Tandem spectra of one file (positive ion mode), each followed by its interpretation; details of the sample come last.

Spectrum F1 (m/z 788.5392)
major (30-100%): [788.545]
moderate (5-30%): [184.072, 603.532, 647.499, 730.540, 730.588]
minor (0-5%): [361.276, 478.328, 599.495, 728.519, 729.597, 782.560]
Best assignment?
PS 36:2, C42H78NO10P, [M+H]+; phosphatidylserine by its class-specific fragments. Only the total of carbons and double bonds is known. RT 6.1 min.
Assigned peaks: m/z 478.328 C24H49NO6P+; m/z 603.532 C39H71O4+; m/z 647.499 C36H72O7P+; m/z 728.519 C40H75NO8P+ (loss of C2H4O2); m/z 730.540 C40H77NO8P+ (loss of C2H2O2); m/z 788.545 C42H79NO10P+ precursor

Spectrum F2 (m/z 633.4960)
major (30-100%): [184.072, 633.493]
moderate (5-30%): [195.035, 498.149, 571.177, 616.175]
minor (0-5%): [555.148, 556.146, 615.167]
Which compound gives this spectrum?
Lipid: SM 29:1;O2 (C34H69N2O6P, [M+H]+). Only the total of carbons and double bonds is known. RT 4.0 min.
Assigned peaks: m/z 184.072 C5H15NO4P+; m/z 633.493 C34H70N2O6P+ precursor

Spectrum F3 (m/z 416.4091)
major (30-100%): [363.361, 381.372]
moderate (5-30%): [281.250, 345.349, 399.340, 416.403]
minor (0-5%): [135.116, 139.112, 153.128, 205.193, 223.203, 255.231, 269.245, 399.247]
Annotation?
C25H54NO3+; most likely C25H50O3 as [M+NH4]+. No structure assigned. Likely class: Fatty Acyls. (p = 0.95). RT 3.4 min.
Possible structures for C25H50O3 [M+NH4]+ (probability): 7% 17-hydroxypentacosanoic acid, CCCCCCCCC(O)CCCCCCCCCCCCCCCC(=O)O; 7% 13-hydroxypentacosanoic acid, CCCCCCCCCCCCC(O)CCCCCCCCCCCC(=O)O (in silico); 6% 16-hydroxypentacosanoic acid, CCCCCCCCCC(O)CCCCCCCCCCCCCCC(=O)O; 5% 18-hydroxypentacosanoic acid, CCCCCCCC(O)CCCCCCCCCCCCCCCCC(=O)O; 5% 15-Hydroxy-pentacosanoic acid, CCCCCCCCCCC(O)CCCCCCCCCCCCCC(=O)O; 70% something else
Assigned peaks: m/z 135.116 C10H15+; m/z 139.112 C9H15O+; m/z 153.128 C10H17O+; m/z 363.361 C25H47O+ (loss of 2 H2O + NH3); m/z 381.372 C25H49O2+ (loss of H2O + NH3)

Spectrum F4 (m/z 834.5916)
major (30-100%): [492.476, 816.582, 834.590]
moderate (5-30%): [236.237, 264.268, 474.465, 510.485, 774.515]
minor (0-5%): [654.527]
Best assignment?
Tentative: Hex2Cer 32:1;O2 (C44H83NO13, [M+H]+). (dihexosylceramide). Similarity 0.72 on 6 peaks. RT 5.3 min.
Assigned peaks: m/z 236.237 C16H30N+; m/z 264.268 C18H34N+; m/z 474.465 C32H60NO+; m/z 816.582 C44H82NO12+ (loss of H2O); m/z 834.590 C44H84NO13+ precursor

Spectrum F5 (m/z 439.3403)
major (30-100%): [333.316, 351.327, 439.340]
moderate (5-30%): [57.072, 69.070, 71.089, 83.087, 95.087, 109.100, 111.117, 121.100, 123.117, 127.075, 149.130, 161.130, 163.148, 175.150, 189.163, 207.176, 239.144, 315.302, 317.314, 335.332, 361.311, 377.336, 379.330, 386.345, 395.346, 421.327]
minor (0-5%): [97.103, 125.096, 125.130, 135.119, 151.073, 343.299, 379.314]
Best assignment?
C26H47O5+; most likely C26H46O5 as [M+H]+. No structure assigned. (p = 0.92). RT 4.1 min.
Possible structures for C26H46O5 [M+H]+ (probability): 46% CCCCCCCCCCCCCCCCCC=C1CC(CO)(COC(C)=O)OC1=O; 54% something else
Assigned peaks: m/z 69.070 C5H9+; m/z 111.117 C8H15+; m/z 123.117 C9H15+; m/z 125.096 C8H13O+; m/z 127.075 C7H11O2+; m/z 163.148 C12H19+; m/z 189.163 C14H21+; m/z 207.176 C14H23O+; m/z 239.144 C17H19O+; m/z 333.316 C23H41O+; m/z 335.332 C23H43O+; m/z 343.299 C24H39O+ (loss of C2H8O4); m/z 351.327 C23H43O2+ (loss of C3H4O3); m/z 361.311 C24H41O2+ (loss of C2H6O3); m/z 439.340 C26H47O5+ precursor

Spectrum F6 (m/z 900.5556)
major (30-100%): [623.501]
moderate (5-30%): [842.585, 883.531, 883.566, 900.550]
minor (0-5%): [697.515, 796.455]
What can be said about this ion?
Lipid: PI 38:6 (C47H79O13P, [M+NH4]+). Only the total of carbons and double bonds is known. RT 5.2 min.
Assigned peaks: m/z 883.531 C47H80O13P+ (loss of NH3); m/z 900.550 C47H83NO13P+ precursor

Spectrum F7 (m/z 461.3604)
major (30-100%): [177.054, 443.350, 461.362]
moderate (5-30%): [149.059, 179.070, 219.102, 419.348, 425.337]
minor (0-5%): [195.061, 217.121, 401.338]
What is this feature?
Composition C29H49O4+; not identified further. Likely class: Prenol lipids. (p = 0.99). RT 4.5 min.
Assigned peaks: m/z 149.059 C9H9O2+; m/z 177.054 C10H9O3+; m/z 179.070 C10H11O3+; m/z 217.121 C14H17O2+; m/z 219.102 C13H15O3+; m/z 443.350 C29H47O3+ (loss of H2O); m/z 461.362 C29H49O4+ precursor

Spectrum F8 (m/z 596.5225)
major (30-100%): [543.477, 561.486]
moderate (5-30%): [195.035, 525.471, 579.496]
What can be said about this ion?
Ion formula probably C36H70NO5+. (p = 0.76). RT 3.7 min.
Assigned peaks: m/z 543.477 C36H63O3+ (loss of 2 H2O + NH3); m/z 561.486 C36H65O4+ (loss of H2O + NH3); m/z 579.496 C36H67O5+ (loss of NH3)

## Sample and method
Organism or sample type: Homo sapiens
This injection: method: QTOF positive mode; treatment: electroconvulsive therapy; time: baseline before first ECT; clinical group: treatment-resistant depression; material: blood plasma
Data set: Metabolomics Workbench ST000775 - GNPS - Michigan Biomarkers for Refractory Depression (Bluebird) metabolomics pilot study
Keywords: Metabolomics Workbench, ST000775, MS analysis
Repository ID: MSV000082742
